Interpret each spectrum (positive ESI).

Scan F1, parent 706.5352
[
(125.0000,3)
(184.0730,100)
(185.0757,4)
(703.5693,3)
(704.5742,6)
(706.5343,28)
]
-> [M+H]+ of PC 30:0, C38H76NO8P (rule-based lipid annotation). tR 1012 s.

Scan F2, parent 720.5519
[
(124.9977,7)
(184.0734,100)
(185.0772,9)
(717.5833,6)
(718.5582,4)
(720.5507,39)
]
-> Lipid: PC 31:0 (C39H78NO8P, [M+H]+). tR 1013 s.

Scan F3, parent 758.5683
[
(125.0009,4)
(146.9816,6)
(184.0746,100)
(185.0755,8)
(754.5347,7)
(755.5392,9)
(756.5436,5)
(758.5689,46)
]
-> [M+H]+ of PC 34:2, C42H80NO8P. Estimated probability 0.96. tR 966 s.

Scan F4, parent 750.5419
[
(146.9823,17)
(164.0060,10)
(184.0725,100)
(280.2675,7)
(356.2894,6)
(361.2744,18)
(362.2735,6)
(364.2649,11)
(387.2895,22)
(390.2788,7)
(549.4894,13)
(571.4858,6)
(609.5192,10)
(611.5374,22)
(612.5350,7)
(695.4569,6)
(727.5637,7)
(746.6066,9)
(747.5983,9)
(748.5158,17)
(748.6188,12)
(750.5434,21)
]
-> Fragment formulas: 611.5374 C41H71O3+, 549.4894 C35H65O4+, 387.2895 C25H39O3+, 361.2744 C23H37O3+. Composition C43H77NO7P+; not identified further. Likely class: Glycerophospholipids. Estimated probability 0.96. tR 992 s.

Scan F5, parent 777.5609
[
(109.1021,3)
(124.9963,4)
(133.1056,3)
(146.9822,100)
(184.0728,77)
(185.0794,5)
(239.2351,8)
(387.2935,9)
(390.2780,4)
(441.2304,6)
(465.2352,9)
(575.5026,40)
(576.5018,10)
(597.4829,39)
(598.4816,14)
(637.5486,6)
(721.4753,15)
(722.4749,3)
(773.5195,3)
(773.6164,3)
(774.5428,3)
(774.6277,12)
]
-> Unknown. tR 982 s.

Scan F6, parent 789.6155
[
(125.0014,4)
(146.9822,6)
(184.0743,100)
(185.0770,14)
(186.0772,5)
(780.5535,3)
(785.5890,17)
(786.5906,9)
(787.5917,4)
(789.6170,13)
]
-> No annotation. tR 995 s.

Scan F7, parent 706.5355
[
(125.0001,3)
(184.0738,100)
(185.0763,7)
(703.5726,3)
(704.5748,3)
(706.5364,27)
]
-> Level 3: PC 30:0 | C38H76NO8P | [M+H]+. tR 981 s.

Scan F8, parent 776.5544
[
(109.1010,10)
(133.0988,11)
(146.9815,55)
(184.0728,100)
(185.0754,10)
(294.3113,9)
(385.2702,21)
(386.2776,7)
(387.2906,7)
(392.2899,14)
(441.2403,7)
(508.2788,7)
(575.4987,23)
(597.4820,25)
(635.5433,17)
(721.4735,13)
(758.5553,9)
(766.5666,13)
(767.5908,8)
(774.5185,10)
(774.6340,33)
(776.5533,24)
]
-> Assigned ions: 635.5433 C43H71O3+, 392.2899 C20H43NO4P+, 385.2702 C18H42O6P+, 109.1010 C8H13+. Composition C45H79NO7P+; not identified further. Likely class: Glycerophospholipids. Estimated probability 0.94. tR 1005 s.

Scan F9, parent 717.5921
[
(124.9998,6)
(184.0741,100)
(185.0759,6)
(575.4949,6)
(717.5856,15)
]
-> C40H82N2O6P+; most likely C40H81N2O6P as [M+H]+. No structure assigned. Estimated probability 0.94. tR 1020 s.

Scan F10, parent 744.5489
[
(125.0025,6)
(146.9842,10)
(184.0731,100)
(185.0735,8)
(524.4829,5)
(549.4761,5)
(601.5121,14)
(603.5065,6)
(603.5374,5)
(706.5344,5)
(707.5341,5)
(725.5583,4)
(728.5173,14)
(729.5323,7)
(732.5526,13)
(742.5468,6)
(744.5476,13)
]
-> C41H79NO8P+; most likely C41H78NO8P as [M+H]+. No structure assigned. Likely class: Glycerophospholipids. Estimated probability 0.93. tR 994 s.

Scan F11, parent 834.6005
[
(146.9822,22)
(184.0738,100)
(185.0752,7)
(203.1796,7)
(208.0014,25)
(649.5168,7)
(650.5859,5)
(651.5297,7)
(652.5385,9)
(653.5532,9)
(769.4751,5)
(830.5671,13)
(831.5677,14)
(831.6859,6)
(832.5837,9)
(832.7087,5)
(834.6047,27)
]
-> C48H85NO8P+; most likely C48H84NO8P as [M+H]+. No structure assigned. Likely class: Glycerophospholipids. Estimated probability 0.97. tR 985 s.

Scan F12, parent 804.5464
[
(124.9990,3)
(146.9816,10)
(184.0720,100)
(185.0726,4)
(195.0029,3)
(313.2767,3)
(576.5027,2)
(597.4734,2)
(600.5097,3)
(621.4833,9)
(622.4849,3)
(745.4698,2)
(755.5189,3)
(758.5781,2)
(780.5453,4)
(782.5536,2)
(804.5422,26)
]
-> [M+H]+ of PC 38:7, C46H78NO8P. Estimated probability 0.92. tR 975 s.

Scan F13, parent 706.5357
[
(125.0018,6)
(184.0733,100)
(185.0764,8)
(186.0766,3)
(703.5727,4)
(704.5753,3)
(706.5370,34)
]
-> [M+H]+ of PC 30:0, C38H76NO8P (rule-based lipid annotation). tR 1011 s.

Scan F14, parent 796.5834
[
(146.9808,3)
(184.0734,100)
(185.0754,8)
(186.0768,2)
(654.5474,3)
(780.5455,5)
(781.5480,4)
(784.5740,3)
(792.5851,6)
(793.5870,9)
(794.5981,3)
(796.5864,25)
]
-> Ion formula probably C45H83NO8P+. tR 1025 s.

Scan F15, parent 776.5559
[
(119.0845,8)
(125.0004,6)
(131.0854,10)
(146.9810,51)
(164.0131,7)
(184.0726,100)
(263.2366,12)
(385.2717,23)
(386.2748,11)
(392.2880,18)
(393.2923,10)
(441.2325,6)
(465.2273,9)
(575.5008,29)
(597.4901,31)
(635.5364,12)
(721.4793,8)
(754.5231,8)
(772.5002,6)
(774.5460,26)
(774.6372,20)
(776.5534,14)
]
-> Composition C45H79NO7P+; not identified further. Likely class: Glycerophospholipids. Estimated probability 0.94. tR 1022 s.

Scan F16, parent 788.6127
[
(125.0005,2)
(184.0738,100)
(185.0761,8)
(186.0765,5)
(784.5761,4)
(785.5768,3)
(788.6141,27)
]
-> phosphatidylcholine; PC 36:1; C44H86NO8P; [M+H]+. tR 960 s.

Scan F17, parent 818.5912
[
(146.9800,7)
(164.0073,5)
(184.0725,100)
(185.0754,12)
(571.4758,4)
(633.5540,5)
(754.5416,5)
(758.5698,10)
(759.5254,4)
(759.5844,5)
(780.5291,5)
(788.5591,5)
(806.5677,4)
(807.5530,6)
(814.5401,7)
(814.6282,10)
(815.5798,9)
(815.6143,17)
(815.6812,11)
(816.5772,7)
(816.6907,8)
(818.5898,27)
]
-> [M+H]+ of PC 36:2;O2, C44H84NO10P. Estimated probability 0.94. tR 1007 s.

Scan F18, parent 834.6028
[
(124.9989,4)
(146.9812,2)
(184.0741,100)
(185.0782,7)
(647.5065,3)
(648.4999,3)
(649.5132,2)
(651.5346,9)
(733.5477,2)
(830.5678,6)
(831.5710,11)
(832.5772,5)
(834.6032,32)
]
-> [M+H]+ of PC 40:6, C48H84NO8P. Estimated probability 0.94. tR 961 s.

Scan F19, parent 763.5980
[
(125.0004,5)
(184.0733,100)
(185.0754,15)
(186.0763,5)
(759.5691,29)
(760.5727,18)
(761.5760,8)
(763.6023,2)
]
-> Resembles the [M+H]+ spectrum of PC 32:0 (m/z 734.5694); the precursor differs by +CH3N. Formula C41H83N2O8P, [M+H]+. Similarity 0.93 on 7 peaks. tR 974 s.

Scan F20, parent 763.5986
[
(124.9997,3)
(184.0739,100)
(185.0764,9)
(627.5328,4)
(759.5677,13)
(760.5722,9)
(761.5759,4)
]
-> Ion C41H84N2O8P+; neutral C41H83N2O8P, RDBE 2; structure open. tR 1011 s.

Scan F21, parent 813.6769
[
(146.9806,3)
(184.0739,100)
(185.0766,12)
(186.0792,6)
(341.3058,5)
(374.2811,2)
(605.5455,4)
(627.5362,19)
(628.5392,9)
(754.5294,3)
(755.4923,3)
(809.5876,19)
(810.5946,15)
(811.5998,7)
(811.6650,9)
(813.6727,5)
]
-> C47H94N2O6P+; most likely C47H93N2O6P as [M+H]+. No structure assigned. Likely class: Sphingolipids. Estimated probability 0.91. tR 970 s.

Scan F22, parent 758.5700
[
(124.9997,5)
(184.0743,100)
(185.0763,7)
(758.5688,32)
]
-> [M+H]+ of PC 34:2, C42H80NO8P. Estimated probability 0.97. tR 1029 s.

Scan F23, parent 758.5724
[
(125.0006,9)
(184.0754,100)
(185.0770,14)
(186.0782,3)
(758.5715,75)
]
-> [M+H]+ of PC 34:2, C42H80NO8P. Estimated probability 0.97. tR 996 s.

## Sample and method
Species: Homo sapiens
Acquired on: maXis
This injection: extract: ethyl acetate:methanol:water 2:2:1; material: lung tissue; clinical group: cystic fibrosis
Title: Cystic Fibrosis Human lung tissue
Accession: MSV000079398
